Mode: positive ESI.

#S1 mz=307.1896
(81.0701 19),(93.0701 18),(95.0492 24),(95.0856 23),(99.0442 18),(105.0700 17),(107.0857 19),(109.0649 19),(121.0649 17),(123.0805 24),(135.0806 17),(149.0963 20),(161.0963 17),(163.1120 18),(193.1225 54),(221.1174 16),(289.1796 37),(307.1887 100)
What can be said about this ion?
No annotation. tR 623 s.

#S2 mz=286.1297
(71.0859 2) "C5H11+",(120.0432 3) "C5H4N4+•",(159.0540 3) "C7H5N5+•",(160.0620 24) "C7H6N5+",(172.0619 3) "C8H6N5+",(175.0490 3) "C7H5N5O+•",(186.0773 1) "C9H8N5+",(188.0569 4) "C8H6N5O+",(198.0776 3) "C10H8N5+",(202.0724 1) "C9H8N5O+",(204.0520 10) "C8H6N5O2+",(230.0677 5) "C10H8N5O2+",(240.1247 2) "C13H14N5+",(258.1351 5) "C13H16N5O+",(286.1298 100) "C14H16N5O2+ precursor"
Identity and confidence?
Level 4: C14H15N5O2 | [M+H]+. tR 621 s.

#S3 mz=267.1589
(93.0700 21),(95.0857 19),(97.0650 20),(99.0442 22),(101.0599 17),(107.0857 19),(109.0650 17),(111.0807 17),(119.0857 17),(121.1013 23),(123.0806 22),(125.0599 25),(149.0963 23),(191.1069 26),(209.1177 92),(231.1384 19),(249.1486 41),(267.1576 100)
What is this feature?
No annotation. tR 617 s.

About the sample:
Sample origin: Solanum lycopersicum
MS platform: Q Exactive
Sample metadata: method: Scherzo column, positive ESI, Q Exactive; extract: methanol-water (1:1); material: Placenta
Project: Tomato Endophyte Positive Mode
Keywords: Tomato, Endophyte
